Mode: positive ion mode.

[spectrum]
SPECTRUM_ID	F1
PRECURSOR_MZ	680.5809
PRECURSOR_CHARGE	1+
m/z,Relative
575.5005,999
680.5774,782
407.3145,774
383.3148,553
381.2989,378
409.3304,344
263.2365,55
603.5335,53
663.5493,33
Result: Likely formula C41H74O6 ([M+NH4]+, ion C41H78NO6+). Class: Glycerolipids. Elutes at 513 s.
Peaks:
  m/z 263.2365 C18H31O+
  m/z 381.2989 C23H41O4+
  m/z 383.3148 C23H43O4+
  m/z 407.3145 C25H43O4+
  m/z 409.3304 C25H45O4+
  m/z 575.5005 C37H67O4+
  m/z 603.5335 C39H71O4+ (C2H7NO2 lost)
  m/z 680.5774 precursor

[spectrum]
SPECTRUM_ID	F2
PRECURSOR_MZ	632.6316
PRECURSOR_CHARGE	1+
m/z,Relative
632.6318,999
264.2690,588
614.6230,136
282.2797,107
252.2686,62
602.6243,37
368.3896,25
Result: Ion formula C42H82NO2+; adduct and structure open. Class: Sphingolipids. Elutes at 505 s.
Peaks:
  m/z 252.2686 C17H34N+
  m/z 264.2690 C18H34N+
  m/z 282.2797 C18H36NO+
  m/z 368.3896 C24H50NO+
  m/z 602.6243 C41H80NO+ (CH2O lost)
  m/z 614.6230 C42H80NO+ (H2O lost)
  m/z 632.6318 precursor

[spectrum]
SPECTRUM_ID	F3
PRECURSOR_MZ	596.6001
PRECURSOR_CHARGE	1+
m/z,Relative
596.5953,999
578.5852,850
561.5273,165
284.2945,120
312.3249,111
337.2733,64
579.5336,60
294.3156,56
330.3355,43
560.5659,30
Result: Tentative composition C38H78NO3+. Another ion of the same compound would help confirm this. Elutes at 494 s.
Peaks:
  m/z 284.2945 C18H38NO+
  m/z 294.3156 C20H40N+
  m/z 312.3249 C20H42NO+
  m/z 330.3355 C20H44NO2+
  m/z 578.5852 C38H76NO2+ (H2O lost)
  m/z 596.5953 precursor

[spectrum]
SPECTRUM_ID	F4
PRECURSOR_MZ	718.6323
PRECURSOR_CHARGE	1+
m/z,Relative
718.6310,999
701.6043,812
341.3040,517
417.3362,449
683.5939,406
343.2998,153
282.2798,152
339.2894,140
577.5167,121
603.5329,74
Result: Head-group and chain ions give diacylglycerol: DG 18:0_24:4, C45H80O5, [M+NH4]+. Elutes at 531 s.
Peaks:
  m/z 282.2798 C18H36NO+
  m/z 339.2894 C21H39O3+
  m/z 341.3040 C21H41O3+
  m/z 343.2998 C24H39O+
  m/z 417.3362 C27H45O3+
  m/z 577.5167 C37H69O4+
  m/z 603.5329 C39H71O4+
  m/z 683.5939 C45H79O4+ (H2O + NH3 lost)
  m/z 701.6043 C45H81O5+ (NH3 lost)
  m/z 718.6310 precursor

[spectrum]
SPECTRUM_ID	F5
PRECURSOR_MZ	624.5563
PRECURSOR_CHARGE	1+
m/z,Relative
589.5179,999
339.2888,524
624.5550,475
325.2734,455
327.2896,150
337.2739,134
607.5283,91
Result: Fragments are those of a diacylglycerol. Mass fits DG 17:1_18:1, C38H70O5, as [M+NH4]+. Chain lengths come from the fragments; sn-positions and double-bond positions are open. Elutes at 472 s.
Peaks:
  m/z 325.2734 C20H37O3+
  m/z 327.2896 C20H39O3+
  m/z 337.2739 C21H37O3+
  m/z 339.2888 C21H39O3+
  m/z 589.5179 C38H69O4+ (H2O + NH3 lost)
  m/z 607.5283 C38H71O5+ (NH3 lost)
  m/z 624.5550 precursor

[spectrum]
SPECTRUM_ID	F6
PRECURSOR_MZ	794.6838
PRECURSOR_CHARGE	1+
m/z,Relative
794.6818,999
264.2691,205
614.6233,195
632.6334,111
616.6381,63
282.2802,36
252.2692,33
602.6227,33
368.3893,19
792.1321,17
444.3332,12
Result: Likely formula C48H93NO8 ([M+H-H2O]+, ion C48H92NO7+). Class: Sphingolipids. Elutes at 505 s.
Peaks:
  m/z 252.2692 C17H34N+
  m/z 264.2691 C18H34N+
  m/z 282.2802 C18H36NO+
  m/z 368.3893 C24H50NO+
  m/z 444.3332 C24H46NO6+
  m/z 602.6227 C41H80NO+
  m/z 614.6233 C42H80NO+
  m/z 616.6381 C42H82NO+
  m/z 632.6334 C42H82NO2+
  m/z 794.6818 precursor

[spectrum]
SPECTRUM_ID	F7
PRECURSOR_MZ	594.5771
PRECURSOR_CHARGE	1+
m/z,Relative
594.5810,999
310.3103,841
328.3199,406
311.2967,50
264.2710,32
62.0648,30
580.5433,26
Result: Likely formula C38H75NO3 ([M+H]+, ion C38H76NO3+). Class: Fatty Acyls. Elutes at 515 s.
Peaks:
  m/z 310.3103 C20H40NO+
  m/z 311.2967 C20H39O2+
  m/z 328.3199 C20H42NO2+
  m/z 594.5810 precursor
Structure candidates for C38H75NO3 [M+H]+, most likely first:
  18% 2-(octadecanoylamino)ethyl octadecanoate, CCCCCCCCCCCCCCCCCC(=O)NCCOC(=O)CCCCCCCCCCCCCCCCC
  3% N-(2-hydroxyethyl)-N-octadecanoyloctadecanamide, CCCCCCCCCCCCCCCCCC(=O)N(CCO)C(=O)CCCCCCCCCCCCCCCCC
  79% none of these

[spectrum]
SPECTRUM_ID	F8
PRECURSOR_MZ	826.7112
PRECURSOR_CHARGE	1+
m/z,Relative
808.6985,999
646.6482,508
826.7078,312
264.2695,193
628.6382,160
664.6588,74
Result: Likely formula C49H95NO8 ([M+H]+, ion C49H96NO8+). Class: Sphingolipids. Elutes at 520 s.
Peaks:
  m/z 264.2695 C18H34N+
  m/z 628.6382 C43H82NO+
  m/z 646.6482 C43H84NO2+
  m/z 664.6588 C43H86NO3+
  m/z 808.6985 C49H94NO7+ (H2O lost)
  m/z 826.7078 precursor

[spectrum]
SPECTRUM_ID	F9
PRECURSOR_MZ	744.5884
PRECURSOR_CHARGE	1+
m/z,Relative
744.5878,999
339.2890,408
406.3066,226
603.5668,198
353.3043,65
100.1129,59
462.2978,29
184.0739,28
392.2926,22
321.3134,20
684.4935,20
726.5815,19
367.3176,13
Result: Ion formula C42H83NO7P+; adduct and structure open. Class: Glycerophospholipids. Elutes at 487 s.
Peaks:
  m/z 100.1129 C6H14N+
  m/z 184.0739 C5H15NO4P+
  m/z 321.3134 C22H41O+
  m/z 339.2890 C21H39O3+
  m/z 353.3043 C22H41O3+
  m/z 406.3066 C21H45NO4P+
  m/z 462.2978 C23H45NO6P+
  m/z 726.5815 C42H81NO6P+ (H2O lost)
  m/z 744.5878 precursor

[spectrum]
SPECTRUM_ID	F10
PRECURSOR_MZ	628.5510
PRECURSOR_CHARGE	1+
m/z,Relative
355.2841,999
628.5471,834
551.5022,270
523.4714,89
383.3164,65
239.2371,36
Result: Likely formula C37H70O6 ([M+NH4]+, ion C37H74NO6+). Class: Glycerolipids. Elutes at 508 s.
Peaks:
  m/z 355.2841 C21H39O4+
  m/z 383.3164 C23H43O4+
  m/z 523.4714 C33H63O4+
  m/z 551.5022 C35H67O4+ (C2H7NO2 lost)
  m/z 628.5471 precursor

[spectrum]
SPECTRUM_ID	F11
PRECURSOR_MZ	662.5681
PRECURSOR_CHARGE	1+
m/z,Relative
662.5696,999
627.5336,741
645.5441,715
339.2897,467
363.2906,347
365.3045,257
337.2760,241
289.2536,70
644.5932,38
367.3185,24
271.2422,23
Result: Ion formula C41H76NO5+; adduct and structure open. Class: Glycerolipids. Elutes at 472 s.
Peaks:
  m/z 289.2536 C20H33O+
  m/z 339.2897 C21H39O3+
  m/z 363.2906 C23H39O3+
  m/z 365.3045 C23H41O3+
  m/z 627.5336 C41H71O4+ (H2O + NH3 lost)
  m/z 645.5441 C41H73O5+ (NH3 lost)
  m/z 662.5696 precursor

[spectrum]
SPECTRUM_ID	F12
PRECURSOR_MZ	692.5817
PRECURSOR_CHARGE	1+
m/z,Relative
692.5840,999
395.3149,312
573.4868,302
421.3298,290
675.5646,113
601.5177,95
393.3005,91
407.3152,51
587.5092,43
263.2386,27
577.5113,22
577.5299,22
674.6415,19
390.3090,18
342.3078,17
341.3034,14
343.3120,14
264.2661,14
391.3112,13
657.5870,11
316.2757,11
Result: Tentative composition C42H78NO6+. Elutes at 505 s.
Peaks:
  m/z 263.2386 C18H31O+
  m/z 341.3034 C21H41O3+
  m/z 393.3005 C24H41O4+
  m/z 395.3149 C24H43O4+
  m/z 407.3152 C25H43O4+
  m/z 421.3298 C26H45O4+
  m/z 573.4868 C37H65O4+
  m/z 601.5177 C39H69O4+ (C3H9NO2 lost)
  m/z 692.5840 precursor

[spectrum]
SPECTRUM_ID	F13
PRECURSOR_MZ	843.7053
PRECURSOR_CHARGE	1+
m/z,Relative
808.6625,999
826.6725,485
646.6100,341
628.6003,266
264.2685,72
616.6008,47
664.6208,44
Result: Lipid HexCer 42:2;O3 (C48H91NO9, [M+NH4]+); chains and positions are not fixed. Elutes at 471 s.
Peaks:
  m/z 264.2685 C18H34N+
  m/z 616.6008 C41H78NO2+
  m/z 646.6100 C42H80NO3+
  m/z 664.6208 C42H82NO4+
  m/z 808.6625 C48H90NO8+ (H2O + NH3 lost)
  m/z 826.6725 C48H92NO9+ (NH3 lost)

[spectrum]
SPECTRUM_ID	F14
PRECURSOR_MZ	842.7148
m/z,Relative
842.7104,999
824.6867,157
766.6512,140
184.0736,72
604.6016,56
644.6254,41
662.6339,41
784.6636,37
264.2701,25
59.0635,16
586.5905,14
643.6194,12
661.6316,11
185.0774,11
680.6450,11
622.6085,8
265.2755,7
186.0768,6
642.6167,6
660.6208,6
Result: No annotation. Elutes at 481 s.

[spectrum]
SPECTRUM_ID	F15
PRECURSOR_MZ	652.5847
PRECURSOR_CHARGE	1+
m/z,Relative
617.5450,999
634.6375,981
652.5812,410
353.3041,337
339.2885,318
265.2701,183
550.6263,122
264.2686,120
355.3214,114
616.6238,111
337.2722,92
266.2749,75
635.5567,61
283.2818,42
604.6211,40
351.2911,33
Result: DG 37:2, C40H74O5, [M+NH4]+; diacylglycerol by its class-specific fragments. Only the total of carbons and double bonds is known. Elutes at 502 s.
Peaks:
  m/z 264.2686 C18H34N+
  m/z 337.2722 C21H37O3+
  m/z 339.2885 C21H39O3+
  m/z 353.3041 C22H41O3+
  m/z 355.3214 C22H43O3+
  m/z 635.5567 C40H75O5+ (NH3 lost)
  m/z 652.5812 precursor

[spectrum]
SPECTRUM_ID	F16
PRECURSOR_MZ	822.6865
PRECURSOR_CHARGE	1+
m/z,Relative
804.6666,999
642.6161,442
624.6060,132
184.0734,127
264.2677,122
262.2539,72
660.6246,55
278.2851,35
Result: Likely formula C49H91NO8 ([M+H]+, ion C49H92NO8+). Class: Sphingolipids. Elutes at 469 s.
Peaks:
  m/z 184.0734 C9H12O4+•
  m/z 262.2539 C18H32N+
  m/z 264.2677 C18H34N+
  m/z 624.6060 C43H78NO+
  m/z 660.6246 C43H82NO3+
  m/z 804.6666 C49H90NO7+ (H2O lost)

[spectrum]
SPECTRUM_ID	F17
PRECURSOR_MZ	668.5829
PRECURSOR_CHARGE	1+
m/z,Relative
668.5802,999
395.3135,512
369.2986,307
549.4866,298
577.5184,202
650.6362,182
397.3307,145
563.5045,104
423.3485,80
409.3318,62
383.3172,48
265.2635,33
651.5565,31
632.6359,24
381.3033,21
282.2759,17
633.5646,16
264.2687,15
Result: Tentative composition C40H78NO6+. Elutes at 522 s.
Peaks:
  m/z 369.2986 C22H41O4+
  m/z 383.3172 C23H43O4+
  m/z 395.3135 C24H43O4+
  m/z 397.3307 C24H45O4+
  m/z 409.3318 C25H45O4+
  m/z 423.3485 C26H47O4+
  m/z 549.4866 C35H65O4+
  m/z 563.5045 C36H67O4+
  m/z 577.5184 C37H69O4+ (C3H9NO2 lost)
  m/z 651.5565 C40H75O6+ (NH3 lost)
  m/z 668.5802 precursor

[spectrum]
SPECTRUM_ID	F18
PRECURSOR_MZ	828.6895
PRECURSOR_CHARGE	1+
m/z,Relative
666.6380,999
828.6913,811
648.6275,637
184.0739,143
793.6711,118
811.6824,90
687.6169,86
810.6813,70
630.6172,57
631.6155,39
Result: Likely formula C48H93NO9 ([M+H]+, ion C48H94NO9+). Class: Sphingolipids. Elutes at 488 s.
Peaks:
  m/z 184.0739 C9H12O4+•
  m/z 630.6172 C42H80NO2+
  m/z 648.6275 C42H82NO3+
  m/z 666.6380 C42H84NO4+
  m/z 687.6169 C41H83O7+
  m/z 810.6813 C48H92NO8+ (H2O lost)
  m/z 828.6913 precursor

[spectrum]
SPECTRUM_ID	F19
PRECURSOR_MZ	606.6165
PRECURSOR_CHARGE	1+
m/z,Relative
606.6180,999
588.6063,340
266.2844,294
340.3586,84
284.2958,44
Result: Ion formula C40H80NO2+; adduct and structure open. Class: Sphingolipids. Elutes at 520 s.
Peaks:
  m/z 266.2844 C18H36N+
  m/z 284.2958 C18H38NO+
  m/z 340.3586 C22H46NO+
  m/z 588.6063 C40H78NO+ (H2O lost)
  m/z 606.6180 precursor

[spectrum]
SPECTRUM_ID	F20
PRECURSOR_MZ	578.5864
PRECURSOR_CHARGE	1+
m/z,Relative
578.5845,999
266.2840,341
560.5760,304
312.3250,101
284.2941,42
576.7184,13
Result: Ion formula C38H76NO2+; adduct and structure open. Elutes at 492 s.
Peaks:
  m/z 266.2840 C18H36N+
  m/z 284.2941 C18H38NO+
  m/z 312.3250 C20H42NO+
  m/z 560.5760 C38H74NO+ (H2O lost)
  m/z 578.5845 precursor

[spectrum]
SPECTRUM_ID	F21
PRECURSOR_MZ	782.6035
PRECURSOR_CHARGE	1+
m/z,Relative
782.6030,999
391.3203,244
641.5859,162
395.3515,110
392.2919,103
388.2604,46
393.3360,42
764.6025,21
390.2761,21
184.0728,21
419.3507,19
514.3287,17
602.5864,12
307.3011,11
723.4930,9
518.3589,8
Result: Ion formula C45H85NO7P+; adduct and structure open. Class: Glycerophospholipids. Elutes at 484 s.
Peaks:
  m/z 184.0728 C5H15NO4P+
  m/z 307.3011 C21H39O+
  m/z 388.2604 C20H39NO4P+
  m/z 390.2761 C20H41NO4P+
  m/z 391.3203 C25H43O3+
  m/z 392.2919 C20H43NO4P+
  m/z 393.3360 C25H45O3+
  m/z 395.3515 C25H47O3+
  m/z 419.3507 C27H47O3+
  m/z 514.3287 C27H49NO6P+
  m/z 602.5864 C40H76NO2+
  m/z 641.5859 C43H77O3+
  m/z 782.6030 precursor

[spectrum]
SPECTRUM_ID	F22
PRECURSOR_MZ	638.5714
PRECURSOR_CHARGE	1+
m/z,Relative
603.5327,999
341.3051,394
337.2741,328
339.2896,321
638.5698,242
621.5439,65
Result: Lipid: DG 36:2 (C39H72O5, [M+NH4]+). Elutes at 495 s.
Peaks:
  m/z 337.2741 C21H37O3+
  m/z 339.2896 C21H39O3+
  m/z 341.3051 C21H41O3+
  m/z 603.5327 C39H71O4+ (H2O + NH3 lost)
  m/z 621.5439 C39H73O5+ (NH3 lost)
  m/z 638.5698 precursor

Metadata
Organism: Mus musculus
Sample metadata: strain: BL6 (C57BL/6J); treatment: high-fat diet (54% kcal lard); material: sciatic nerve; time: 36 weeks of age; genotype: wild type; method: QTOF positive mode
Project: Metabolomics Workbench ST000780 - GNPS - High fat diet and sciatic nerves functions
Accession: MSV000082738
